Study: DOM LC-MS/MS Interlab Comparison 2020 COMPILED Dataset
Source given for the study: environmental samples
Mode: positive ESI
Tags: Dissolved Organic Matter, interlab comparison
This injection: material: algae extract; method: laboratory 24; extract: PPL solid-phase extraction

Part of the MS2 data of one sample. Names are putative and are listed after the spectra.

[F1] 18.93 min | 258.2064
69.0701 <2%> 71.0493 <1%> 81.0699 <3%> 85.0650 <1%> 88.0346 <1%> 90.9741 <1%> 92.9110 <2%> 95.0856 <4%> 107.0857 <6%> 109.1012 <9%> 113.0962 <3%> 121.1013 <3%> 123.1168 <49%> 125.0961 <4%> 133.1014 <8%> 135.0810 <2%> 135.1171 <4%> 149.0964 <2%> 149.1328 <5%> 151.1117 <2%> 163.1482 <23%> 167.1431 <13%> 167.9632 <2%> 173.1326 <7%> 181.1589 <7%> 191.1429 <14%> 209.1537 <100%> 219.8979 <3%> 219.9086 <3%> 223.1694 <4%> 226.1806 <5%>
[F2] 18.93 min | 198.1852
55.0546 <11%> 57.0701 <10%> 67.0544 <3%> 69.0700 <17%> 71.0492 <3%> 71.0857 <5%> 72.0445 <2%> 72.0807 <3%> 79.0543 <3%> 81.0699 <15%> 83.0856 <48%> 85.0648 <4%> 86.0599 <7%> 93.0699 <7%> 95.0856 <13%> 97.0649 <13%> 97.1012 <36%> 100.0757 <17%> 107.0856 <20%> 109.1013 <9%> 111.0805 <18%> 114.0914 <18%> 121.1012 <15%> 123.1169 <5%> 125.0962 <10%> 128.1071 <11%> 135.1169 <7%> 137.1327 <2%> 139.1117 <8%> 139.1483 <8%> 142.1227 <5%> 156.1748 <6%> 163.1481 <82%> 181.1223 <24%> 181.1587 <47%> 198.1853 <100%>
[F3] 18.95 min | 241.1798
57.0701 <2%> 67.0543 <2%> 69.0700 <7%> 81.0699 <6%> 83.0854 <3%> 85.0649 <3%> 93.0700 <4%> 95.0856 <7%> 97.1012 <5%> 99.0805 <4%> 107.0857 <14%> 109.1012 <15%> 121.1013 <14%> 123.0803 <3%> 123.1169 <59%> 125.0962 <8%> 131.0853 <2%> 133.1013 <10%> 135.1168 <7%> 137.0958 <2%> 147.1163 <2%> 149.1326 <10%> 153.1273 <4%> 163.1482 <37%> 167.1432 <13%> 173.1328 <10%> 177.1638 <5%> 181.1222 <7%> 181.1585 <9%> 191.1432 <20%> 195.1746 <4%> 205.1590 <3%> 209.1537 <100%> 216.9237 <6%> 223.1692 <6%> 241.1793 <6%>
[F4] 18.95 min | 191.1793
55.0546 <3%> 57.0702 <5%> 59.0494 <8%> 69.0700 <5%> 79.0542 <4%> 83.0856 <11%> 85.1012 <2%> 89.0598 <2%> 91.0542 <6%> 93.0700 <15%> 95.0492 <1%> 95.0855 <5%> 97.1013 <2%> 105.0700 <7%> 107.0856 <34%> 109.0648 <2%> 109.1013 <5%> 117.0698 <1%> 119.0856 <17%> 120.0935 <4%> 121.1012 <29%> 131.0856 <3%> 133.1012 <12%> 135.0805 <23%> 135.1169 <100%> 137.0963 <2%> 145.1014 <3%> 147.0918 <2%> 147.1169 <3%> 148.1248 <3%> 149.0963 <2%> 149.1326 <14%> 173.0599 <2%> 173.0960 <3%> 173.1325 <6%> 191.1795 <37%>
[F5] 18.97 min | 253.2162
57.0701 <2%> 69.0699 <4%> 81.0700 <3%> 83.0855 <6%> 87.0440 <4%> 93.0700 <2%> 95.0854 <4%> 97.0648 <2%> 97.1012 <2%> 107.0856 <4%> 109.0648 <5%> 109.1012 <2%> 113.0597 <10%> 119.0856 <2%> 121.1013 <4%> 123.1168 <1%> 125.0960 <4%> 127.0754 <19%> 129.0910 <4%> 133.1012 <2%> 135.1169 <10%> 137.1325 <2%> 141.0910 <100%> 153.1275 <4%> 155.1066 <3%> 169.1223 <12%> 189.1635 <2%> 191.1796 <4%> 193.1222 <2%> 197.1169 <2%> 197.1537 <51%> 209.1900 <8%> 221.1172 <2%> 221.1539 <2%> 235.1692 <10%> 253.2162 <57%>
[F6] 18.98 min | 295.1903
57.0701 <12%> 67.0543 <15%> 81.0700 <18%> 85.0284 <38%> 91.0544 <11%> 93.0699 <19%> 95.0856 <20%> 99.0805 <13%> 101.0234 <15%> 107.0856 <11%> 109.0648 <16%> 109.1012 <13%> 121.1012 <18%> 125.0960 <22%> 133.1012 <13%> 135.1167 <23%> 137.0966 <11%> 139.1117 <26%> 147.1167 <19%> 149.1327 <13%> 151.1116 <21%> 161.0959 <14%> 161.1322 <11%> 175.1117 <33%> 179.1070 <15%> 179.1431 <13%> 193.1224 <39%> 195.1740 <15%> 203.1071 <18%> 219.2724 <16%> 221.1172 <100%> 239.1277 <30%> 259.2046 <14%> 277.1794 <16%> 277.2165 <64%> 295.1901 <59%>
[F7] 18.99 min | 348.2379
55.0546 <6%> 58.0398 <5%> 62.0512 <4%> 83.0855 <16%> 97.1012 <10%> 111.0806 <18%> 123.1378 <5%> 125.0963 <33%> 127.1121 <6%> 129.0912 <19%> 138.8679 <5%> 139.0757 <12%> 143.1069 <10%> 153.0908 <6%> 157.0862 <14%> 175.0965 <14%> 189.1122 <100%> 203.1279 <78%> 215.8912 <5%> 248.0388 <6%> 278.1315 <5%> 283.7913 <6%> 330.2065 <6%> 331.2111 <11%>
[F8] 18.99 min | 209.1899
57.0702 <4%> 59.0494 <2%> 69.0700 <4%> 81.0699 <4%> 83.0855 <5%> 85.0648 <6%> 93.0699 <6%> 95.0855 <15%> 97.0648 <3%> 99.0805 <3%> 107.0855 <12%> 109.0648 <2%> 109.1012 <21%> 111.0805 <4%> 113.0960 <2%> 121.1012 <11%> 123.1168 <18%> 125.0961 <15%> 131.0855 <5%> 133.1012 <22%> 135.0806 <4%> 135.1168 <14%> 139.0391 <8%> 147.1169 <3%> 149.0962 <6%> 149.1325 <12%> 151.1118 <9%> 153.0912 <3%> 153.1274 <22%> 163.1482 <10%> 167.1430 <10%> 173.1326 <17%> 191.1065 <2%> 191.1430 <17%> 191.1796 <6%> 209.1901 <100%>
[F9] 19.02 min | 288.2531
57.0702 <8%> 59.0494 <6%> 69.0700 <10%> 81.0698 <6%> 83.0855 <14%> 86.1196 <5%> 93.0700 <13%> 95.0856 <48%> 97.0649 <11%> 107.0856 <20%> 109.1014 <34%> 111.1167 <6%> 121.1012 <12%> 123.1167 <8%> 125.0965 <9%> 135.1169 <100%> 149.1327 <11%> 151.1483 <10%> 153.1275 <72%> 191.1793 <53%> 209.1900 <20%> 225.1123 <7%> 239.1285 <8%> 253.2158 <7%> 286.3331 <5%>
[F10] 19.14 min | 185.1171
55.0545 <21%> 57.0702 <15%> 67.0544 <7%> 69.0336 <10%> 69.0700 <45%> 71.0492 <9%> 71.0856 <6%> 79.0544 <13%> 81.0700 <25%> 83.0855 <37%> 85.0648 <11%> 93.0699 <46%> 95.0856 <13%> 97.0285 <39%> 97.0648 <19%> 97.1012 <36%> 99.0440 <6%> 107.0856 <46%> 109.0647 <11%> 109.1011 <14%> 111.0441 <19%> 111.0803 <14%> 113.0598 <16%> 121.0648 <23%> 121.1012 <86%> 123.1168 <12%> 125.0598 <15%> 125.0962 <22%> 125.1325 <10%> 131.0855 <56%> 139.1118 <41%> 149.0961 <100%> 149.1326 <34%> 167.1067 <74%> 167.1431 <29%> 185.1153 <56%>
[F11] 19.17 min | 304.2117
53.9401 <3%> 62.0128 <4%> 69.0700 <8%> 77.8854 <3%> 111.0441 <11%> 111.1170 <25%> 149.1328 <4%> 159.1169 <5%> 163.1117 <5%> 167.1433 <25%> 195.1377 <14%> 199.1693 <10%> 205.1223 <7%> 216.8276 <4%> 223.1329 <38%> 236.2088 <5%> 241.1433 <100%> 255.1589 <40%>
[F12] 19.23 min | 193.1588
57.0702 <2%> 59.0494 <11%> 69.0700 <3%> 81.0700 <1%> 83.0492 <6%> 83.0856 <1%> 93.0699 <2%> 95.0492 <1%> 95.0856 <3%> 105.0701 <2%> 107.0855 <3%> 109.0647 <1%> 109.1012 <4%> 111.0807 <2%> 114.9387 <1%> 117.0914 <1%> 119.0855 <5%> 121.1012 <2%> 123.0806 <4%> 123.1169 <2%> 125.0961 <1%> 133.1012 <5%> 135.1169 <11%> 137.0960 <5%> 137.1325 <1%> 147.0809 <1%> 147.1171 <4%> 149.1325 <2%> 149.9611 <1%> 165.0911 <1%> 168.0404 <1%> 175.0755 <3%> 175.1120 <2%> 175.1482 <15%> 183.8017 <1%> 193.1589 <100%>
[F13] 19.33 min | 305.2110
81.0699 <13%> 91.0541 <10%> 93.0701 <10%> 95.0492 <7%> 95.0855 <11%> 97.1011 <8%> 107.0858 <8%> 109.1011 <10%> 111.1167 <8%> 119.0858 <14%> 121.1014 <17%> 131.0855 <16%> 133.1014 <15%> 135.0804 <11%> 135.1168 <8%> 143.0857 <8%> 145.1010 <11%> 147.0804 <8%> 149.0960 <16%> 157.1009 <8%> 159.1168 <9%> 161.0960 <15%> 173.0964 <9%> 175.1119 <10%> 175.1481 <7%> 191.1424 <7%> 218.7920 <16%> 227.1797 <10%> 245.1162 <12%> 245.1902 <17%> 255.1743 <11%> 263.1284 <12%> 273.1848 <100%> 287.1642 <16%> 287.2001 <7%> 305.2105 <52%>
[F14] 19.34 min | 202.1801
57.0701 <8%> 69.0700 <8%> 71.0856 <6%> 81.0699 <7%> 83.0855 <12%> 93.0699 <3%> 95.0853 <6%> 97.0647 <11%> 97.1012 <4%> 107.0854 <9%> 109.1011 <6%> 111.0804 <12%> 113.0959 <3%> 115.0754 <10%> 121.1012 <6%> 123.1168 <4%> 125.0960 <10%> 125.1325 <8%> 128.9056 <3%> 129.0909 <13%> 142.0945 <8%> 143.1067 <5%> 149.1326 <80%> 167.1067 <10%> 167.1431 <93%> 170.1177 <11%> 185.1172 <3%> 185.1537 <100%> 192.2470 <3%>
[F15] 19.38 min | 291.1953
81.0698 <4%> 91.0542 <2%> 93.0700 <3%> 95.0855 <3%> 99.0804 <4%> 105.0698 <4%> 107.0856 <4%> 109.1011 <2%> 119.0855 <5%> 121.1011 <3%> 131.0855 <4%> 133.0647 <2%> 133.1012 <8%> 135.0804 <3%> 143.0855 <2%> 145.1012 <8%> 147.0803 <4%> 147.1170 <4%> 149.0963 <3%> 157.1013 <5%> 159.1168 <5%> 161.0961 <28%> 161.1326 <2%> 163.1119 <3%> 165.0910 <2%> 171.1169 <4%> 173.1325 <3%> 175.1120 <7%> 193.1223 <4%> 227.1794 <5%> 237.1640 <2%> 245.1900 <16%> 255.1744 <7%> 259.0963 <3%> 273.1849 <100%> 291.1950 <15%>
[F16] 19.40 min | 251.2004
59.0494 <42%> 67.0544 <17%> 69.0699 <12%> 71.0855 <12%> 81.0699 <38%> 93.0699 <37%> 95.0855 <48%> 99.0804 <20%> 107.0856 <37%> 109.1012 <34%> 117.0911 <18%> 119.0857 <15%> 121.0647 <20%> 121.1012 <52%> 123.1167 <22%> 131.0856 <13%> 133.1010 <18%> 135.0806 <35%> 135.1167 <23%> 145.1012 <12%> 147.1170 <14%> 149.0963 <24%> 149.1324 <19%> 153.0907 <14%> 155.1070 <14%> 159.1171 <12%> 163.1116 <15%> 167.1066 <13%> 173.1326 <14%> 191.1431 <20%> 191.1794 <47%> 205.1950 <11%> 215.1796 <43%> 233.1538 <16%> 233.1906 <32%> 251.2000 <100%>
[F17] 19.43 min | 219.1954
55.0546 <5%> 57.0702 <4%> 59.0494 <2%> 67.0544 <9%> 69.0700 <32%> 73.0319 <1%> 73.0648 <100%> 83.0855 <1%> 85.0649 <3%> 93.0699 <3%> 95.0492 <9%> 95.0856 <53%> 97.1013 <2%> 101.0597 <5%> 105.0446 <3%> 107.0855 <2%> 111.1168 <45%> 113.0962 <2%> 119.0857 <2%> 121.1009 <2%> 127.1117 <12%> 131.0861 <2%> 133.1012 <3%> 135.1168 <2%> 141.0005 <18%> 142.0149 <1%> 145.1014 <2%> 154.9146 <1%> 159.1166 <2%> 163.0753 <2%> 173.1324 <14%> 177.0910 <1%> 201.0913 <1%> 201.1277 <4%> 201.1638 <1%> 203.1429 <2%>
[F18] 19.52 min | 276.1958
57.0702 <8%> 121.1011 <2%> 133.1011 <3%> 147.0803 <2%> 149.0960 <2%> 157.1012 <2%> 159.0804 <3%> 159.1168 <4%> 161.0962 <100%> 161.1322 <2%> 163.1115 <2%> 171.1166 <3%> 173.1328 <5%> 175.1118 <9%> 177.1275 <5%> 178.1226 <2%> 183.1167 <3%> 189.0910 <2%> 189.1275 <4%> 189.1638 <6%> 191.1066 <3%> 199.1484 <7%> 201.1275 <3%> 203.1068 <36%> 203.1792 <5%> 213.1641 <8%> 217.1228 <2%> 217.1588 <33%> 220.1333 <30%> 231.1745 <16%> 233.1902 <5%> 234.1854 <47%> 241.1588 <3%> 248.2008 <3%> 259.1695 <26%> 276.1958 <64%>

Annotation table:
F1 (258.2064): C14H28NO3+; most likely C14H24O3 as [M+NH4]+. No structure assigned.
Fragment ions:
- m/z 95.0856 C7H11+
- m/z 107.0857 C8H11+
- m/z 109.1012 C8H13+
- m/z 123.1168 C9H15+
- m/z 125.0961 C8H13O+
- m/z 133.1014 C10H13+
- m/z 135.1171 C10H15+
- m/z 149.1328 C11H17+
- m/z 163.1482 C12H19+
- m/z 167.1431 C11H19O+
- m/z 173.1326 C13H17+
- m/z 181.1589 C12H21O+
- m/z 191.1429 C13H19O+
- m/z 209.1537 C13H21O2+
- m/z 226.1806 C13H24NO2+
F2 (198.1852): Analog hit: 12-Hydroxy lauric acid | O=C(O)CCCCCCCCCCCO | [M+H-H2O]+ | delta -0.9840 | +HN -O. Ion formula C12H24NO+. Likely change: O replaced by NH (such as acid to amide).
Fragment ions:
- m/z 55.0546 C4H7+
- m/z 57.0701 C4H9+
- m/z 67.0544 C5H7+
- m/z 69.0700 C5H9+
- m/z 71.0492 C4H7O+
- m/z 71.0857 C5H11+
- m/z 72.0807 C4H10N+
- m/z 79.0543 C6H7+
- m/z 81.0699 C6H9+
- m/z 83.0856 C6H11+
- m/z 85.0648 C5H9O+
- m/z 93.0699 C7H9+
- m/z 95.0856 C7H11+
- m/z 97.0649 C6H9O+
- m/z 97.1012 C7H13+
- m/z 100.0757 C5H10NO+
- m/z 107.0856 C8H11+
- m/z 109.1013 C8H13+
- m/z 111.0805 C7H11O+
- m/z 114.0914 C6H12NO+
- m/z 123.1169 C9H15+
- m/z 125.0962 C8H13O+
- m/z 128.1071 C7H14NO+
- m/z 135.1169 C10H15+
- m/z 137.1327 C10H17+
- m/z 139.1117 C9H15O+
- m/z 139.1483 C10H19+
- m/z 142.1227 C8H16NO+
- m/z 163.1481 C12H19+
- m/z 181.1587 C12H21O+
- m/z 198.1853 C12H24NO+ (precursor)
F3 (241.1798): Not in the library, but it fragments like Methyl jasmonate (CCC=CCC1C(=O)CCC1CC(=O)OC) offset by +16.0313 = +CH4. Likely C14H24O3, observed as [M+H]+. Treat the relationship as a lead only.
Fragment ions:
- m/z 57.0701 C4H9+
- m/z 67.0543 C5H7+
- m/z 69.0700 C5H9+
- m/z 81.0699 C6H9+
- m/z 83.0854 C6H11+
- m/z 85.0649 C5H9O+
- m/z 93.0700 C7H9+
- m/z 95.0856 C7H11+
- m/z 97.1012 C7H13+
- m/z 99.0805 C6H11O+
- m/z 107.0857 C8H11+
- m/z 109.1012 C8H13+
- m/z 123.0803 C8H11O+
- m/z 123.1169 C9H15+
- m/z 125.0962 C8H13O+
- m/z 131.0853 C10H11+
- m/z 135.1168 C10H15+
- m/z 147.1163 C11H15+
- m/z 149.1326 C11H17+
- m/z 163.1482 C12H19+
- m/z 167.1432 C11H19O+
- m/z 177.1638 C13H21+
- m/z 181.1222 C11H17O2+
- m/z 181.1585 C12H21O+
- m/z 191.1432 C13H19O+
- m/z 205.1590 C14H21O+
- m/z 209.1537 C13H21O2+
- m/z 223.1692 C14H23O2+
- m/z 241.1793 C14H25O3+ (precursor)
F4 (191.1793): The ion is C14H23+. Possibly formed in the source. Estimated probability 1.00.
Fragment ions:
- m/z 57.0702 C4H9+
- m/z 69.0700 C5H9+
- m/z 83.0856 C6H11+
- m/z 91.0542 C7H7+
- m/z 93.0700 C7H9+
- m/z 95.0855 C7H11+
- m/z 105.0700 C8H9+
- m/z 107.0856 C8H11+
- m/z 109.1013 C8H13+
- m/z 119.0856 C9H11+
- m/z 133.1012 C10H13+
- m/z 135.1169 C10H15+
- m/z 149.1326 C11H17+
- m/z 191.1795 C14H23+ (precursor)
F5 (253.2162): The ion is C16H29O2+.
Fragment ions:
- m/z 69.0699 C5H9+
- m/z 83.0855 C6H11+
- m/z 95.0854 C7H11+
- m/z 107.0856 C8H11+
- m/z 109.0648 C7H9O+
- m/z 113.0597 C6H9O2+
- m/z 125.0960 C8H13O+
- m/z 127.0754 C7H11O2+
- m/z 135.1169 C10H15+
- m/z 141.0910 C8H13O2+
- m/z 153.1275 C10H17O+
- m/z 169.1223 C10H17O2+
- m/z 191.1796 C14H23+
- m/z 197.1537 C12H21O2+
- m/z 209.1900 C14H25O+
- m/z 253.2162 C16H29O2+ (precursor)
F6 (295.1903): The ion is C17H27O4+.
Fragment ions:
- m/z 57.0701 C4H9+
- m/z 67.0543 C5H7+
- m/z 81.0700 C6H9+
- m/z 85.0284 C4H5O2+
- m/z 91.0544 C7H7+
- m/z 93.0699 C7H9+
- m/z 95.0856 C7H11+
- m/z 99.0805 C6H11O+
- m/z 101.0234 C4H5O3+
- m/z 107.0856 C8H11+
- m/z 109.0648 C7H9O+
- m/z 109.1012 C8H13+
- m/z 125.0960 C8H13O+
- m/z 133.1012 C10H13+
- m/z 135.1167 C10H15+
- m/z 137.0966 C9H13O+
- m/z 139.1117 C9H15O+
- m/z 147.1167 C11H15+
- m/z 149.1327 C11H17+
- m/z 151.1116 C10H15O+
- m/z 161.0959 C11H13O+
- m/z 161.1322 C12H17+
- m/z 175.1117 C12H15O+
- m/z 179.1070 C11H15O2+
- m/z 179.1431 C12H19O+
- m/z 193.1224 C12H17O2+
- m/z 195.1740 C13H23O+
- m/z 221.1172 C13H17O3+
- m/z 239.1277 C13H19O4+
- m/z 277.1794 C17H25O3+
- m/z 295.1901 C17H27O4+ (precursor)
F7 (348.2379): C17H34NO6+; most likely C17H30O6 as [M+NH4]+. No structure assigned. Likely class: Fatty Acyls. Estimated probability 0.81.
Possible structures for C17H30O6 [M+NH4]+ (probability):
- O=C(O)CCCCCCCOC(=O)CCCCCCCC(=O)O (in silico) (11%)
- none of these (89%)
Fragment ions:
- m/z 55.0546 C4H7+
- m/z 83.0855 C6H11+
- m/z 97.1012 C7H13+
- m/z 111.0806 C7H11O+
- m/z 125.0963 C8H13O+
- m/z 127.1121 C8H15O+
- m/z 129.0912 C7H13O2+
- m/z 139.0757 C8H11O2+
- m/z 143.1069 C8H15O2+
- m/z 153.0908 C9H13O2+
- m/z 157.0862 C8H13O3+
- m/z 175.0965 C8H15O4+
- m/z 189.1122 C9H17O4+
- m/z 203.1279 C10H19O4+
- m/z 331.2111 C17H31O6+
F8 (209.1899): The ion is C14H25O+. Estimated probability 1.00.
Fragment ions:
- m/z 57.0702 C4H9+
- m/z 59.0494 C3H7O+
- m/z 69.0700 C5H9+
- m/z 81.0699 C6H9+
- m/z 83.0855 C6H11+
- m/z 85.0648 C5H9O+
- m/z 93.0699 C7H9+
- m/z 95.0855 C7H11+
- m/z 97.0648 C6H9O+
- m/z 99.0805 C6H11O+
- m/z 107.0855 C8H11+
- m/z 109.0648 C7H9O+
- m/z 109.1012 C8H13+
- m/z 111.0805 C7H11O+
- m/z 113.0960 C7H13O+
- m/z 123.1168 C9H15+
- m/z 125.0961 C8H13O+
- m/z 135.1168 C10H15+
- m/z 147.1169 C11H15+
- m/z 149.1325 C11H17+
- m/z 151.1118 C10H15O+
- m/z 153.1274 C10H17O+
- m/z 163.1482 C12H19+
- m/z 167.1430 C11H19O+
- m/z 191.1796 C14H23+
- m/z 209.1901 C14H25O+ (precursor)
F9 (288.2531): The ion is C16H34NO3+. Estimated probability 0.95.
Fragment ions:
- m/z 57.0702 C4H9+
- m/z 59.0494 C3H7O+
- m/z 69.0700 C5H9+
- m/z 81.0698 C6H9+
- m/z 83.0855 C6H11+
- m/z 93.0700 C7H9+
- m/z 95.0856 C7H11+
- m/z 97.0649 C6H9O+
- m/z 107.0856 C8H11+
- m/z 109.1014 C8H13+
- m/z 111.1167 C8H15+
- m/z 123.1167 C9H15+
- m/z 125.0965 C8H13O+
- m/z 135.1169 C10H15+
- m/z 149.1327 C11H17+
- m/z 151.1483 C11H19+
- m/z 153.1275 C10H17O+
- m/z 191.1793 C14H23+
- m/z 209.1900 C14H25O+
- m/z 253.2158 C16H29O2+
F10 (185.1171): Unknown.
F11 (304.2117): C15H30NO5+; most likely C15H26O5 as [M+NH4]+. No structure assigned. Estimated probability 0.93.
Fragment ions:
- m/z 69.0700 C5H9+
- m/z 111.0441 C6H7O2+
- m/z 111.1170 C8H15+
- m/z 149.1328 C11H17+
- m/z 159.1169 C12H15+
- m/z 163.1117 C11H15O+
- m/z 167.1433 C11H19O+
- m/z 195.1377 C12H19O2+
- m/z 199.1693 C12H23O2+
- m/z 205.1223 C13H17O2+
- m/z 223.1329 C13H19O3+
- m/z 241.1433 C13H21O4+
- m/z 255.1589 C14H23O4+
F12 (193.1588): The ion is C13H21O+. Estimated probability 1.00.
Fragment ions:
- m/z 57.0702 C4H9+
- m/z 59.0494 C3H7O+
- m/z 69.0700 C5H9+
- m/z 81.0700 C6H9+
- m/z 83.0492 C5H7O+
- m/z 83.0856 C6H11+
- m/z 93.0699 C7H9+
- m/z 95.0492 C6H7O+
- m/z 95.0856 C7H11+
- m/z 105.0701 C8H9+
- m/z 107.0855 C8H11+
- m/z 109.0647 C7H9O+
- m/z 109.1012 C8H13+
- m/z 111.0807 C7H11O+
- m/z 119.0855 C9H11+
- m/z 123.0806 C8H11O+
- m/z 123.1169 C9H15+
- m/z 125.0961 C8H13O+
- m/z 133.1012 C10H13+
- m/z 135.1169 C10H15+
- m/z 137.0960 C9H13O+
- m/z 137.1325 C10H17+
- m/z 147.1171 C11H15+
- m/z 149.1325 C11H17+
- m/z 175.1482 C13H19+
- m/z 193.1589 C13H21O+ (precursor)
F13 (305.2110): The ion is C19H29O3+.
Fragment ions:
- m/z 81.0699 C6H9+
- m/z 91.0541 C7H7+
- m/z 93.0701 C7H9+
- m/z 95.0492 C6H7O+
- m/z 95.0855 C7H11+
- m/z 97.1011 C7H13+
- m/z 107.0858 C8H11+
- m/z 109.1011 C8H13+
- m/z 111.1167 C8H15+
- m/z 119.0858 C9H11+
- m/z 131.0855 C10H11+
- m/z 133.1014 C10H13+
- m/z 135.0804 C9H11O+
- m/z 135.1168 C10H15+
- m/z 143.0857 C11H11+
- m/z 145.1010 C11H13+
- m/z 147.0804 C10H11O+
- m/z 149.0960 C10H13O+
- m/z 157.1009 C12H13+
- m/z 159.1168 C12H15+
- m/z 161.0960 C11H13O+
- m/z 173.0964 C12H13O+
- m/z 175.1119 C12H15O+
- m/z 175.1481 C13H19+
- m/z 191.1424 C13H19O+
- m/z 227.1797 C17H23+
- m/z 245.1902 C17H25O+
- m/z 255.1743 C18H23O+
- m/z 273.1848 C18H25O2+
- m/z 287.2001 C19H27O2+
- m/z 305.2105 C19H29O3+ (precursor)
F14 (202.1801): The ion is C11H24NO2+. Estimated probability 1.00.
Fragment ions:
- m/z 57.0701 C4H9+
- m/z 69.0700 C5H9+
- m/z 71.0856 C5H11+
- m/z 81.0699 C6H9+
- m/z 83.0855 C6H11+
- m/z 95.0853 C7H11+
- m/z 97.0647 C6H9O+
- m/z 107.0854 C8H11+
- m/z 109.1011 C8H13+
- m/z 111.0804 C7H11O+
- m/z 115.0754 C6H11O2+
- m/z 123.1168 C9H15+
- m/z 125.0960 C8H13O+
- m/z 125.1325 C9H17+
- m/z 129.0909 C7H13O2+
- m/z 143.1067 C8H15O2+
- m/z 149.1326 C11H17+
- m/z 167.1431 C11H19O+
- m/z 185.1537 C11H21O2+
F15 (291.1953): The ion is C18H27O3+. Estimated probability 1.00.
Fragment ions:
- m/z 105.0698 C8H9+
- m/z 107.0856 C8H11+
- m/z 119.0855 C9H11+
- m/z 131.0855 C10H11+
- m/z 133.1012 C10H13+
- m/z 145.1012 C11H13+
- m/z 147.0803 C10H11O+
- m/z 147.1170 C11H15+
- m/z 157.1013 C12H13+
- m/z 159.1168 C12H15+
- m/z 161.0961 C11H13O+
- m/z 175.1120 C12H15O+
- m/z 227.1794 C17H23+
- m/z 245.1900 C17H25O+
- m/z 255.1744 C18H23O+
- m/z 273.1849 C18H25O2+
- m/z 291.1950 C18H27O3+ (precursor)
F16 (251.2004): C16H27O2+; most likely C16H26O2 as [M+H]+. No structure assigned. Estimated probability 0.94.
Possible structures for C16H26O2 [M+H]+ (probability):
- Sclareolide, CC1(C)CCCC2(C)C1CCC1(C)OC(=O)CC12 (11%)
- none of these (89%)
Fragment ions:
- m/z 59.0494 C3H7O+
- m/z 67.0544 C5H7+
- m/z 69.0699 C5H9+
- m/z 71.0855 C5H11+
- m/z 81.0699 C6H9+
- m/z 93.0699 C7H9+
- m/z 95.0855 C7H11+
- m/z 99.0804 C6H11O+
- m/z 107.0856 C8H11+
- m/z 109.1012 C8H13+
- m/z 117.0911 C6H13O2+
- m/z 119.0857 C9H11+
- m/z 121.0647 C8H9O+
- m/z 123.1167 C9H15+
- m/z 131.0856 C10H11+
- m/z 133.1010 C10H13+
- m/z 135.0806 C9H11O+
- m/z 135.1167 C10H15+
- m/z 147.1170 C11H15+
- m/z 149.0963 C10H13O+
- m/z 149.1324 C11H17+
- m/z 153.0907 C9H13O2+
- m/z 155.1070 C9H15O2+
- m/z 163.1116 C11H15O+
- m/z 167.1066 C10H15O2+
- m/z 173.1326 C13H17+
- m/z 191.1431 C13H19O+
- m/z 191.1794 C14H23+
- m/z 205.1950 C15H25+
- m/z 215.1796 C16H23+
- m/z 233.1906 C16H25O+
- m/z 251.2000 C16H27O2+ (precursor)
F17 (219.1954): C12H27O3+; most likely C12H26O3 as [M+H]+. No structure assigned.
Possible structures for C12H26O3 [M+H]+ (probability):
- 8,8-Dimethoxy-2,6-dimethyl-2-octanol, COC(CC(C)CCCC(C)(C)O)OC (15%)
- none of these (85%)
Fragment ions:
- m/z 55.0546 C4H7+
- m/z 67.0544 C5H7+
- m/z 69.0700 C5H9+
- m/z 73.0648 C4H9O+
- m/z 95.0856 C7H11+
- m/z 101.0597 C5H9O2+
- m/z 111.1168 C8H15+
F18 (276.1958): The ion is C17H26NO2+.
Fragment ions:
- m/z 57.0702 C4H9+
- m/z 161.0962 C11H13O+
- m/z 173.1328 C13H17+
- m/z 175.1118 C12H15O+
- m/z 177.1275 C12H17O+
- m/z 189.1638 C14H21+
- m/z 199.1484 C15H19+
- m/z 203.1068 C13H15O2+
- m/z 203.1792 C15H23+
- m/z 213.1641 C16H21+
- m/z 217.1588 C15H21O+
- m/z 220.1333 C13H18NO2+
- m/z 231.1745 C16H23O+
- m/z 233.1902 C16H25O+
- m/z 234.1854 C15H24NO+
- m/z 259.1695 C17H23O2+
- m/z 276.1958 C17H26NO2+ (precursor)
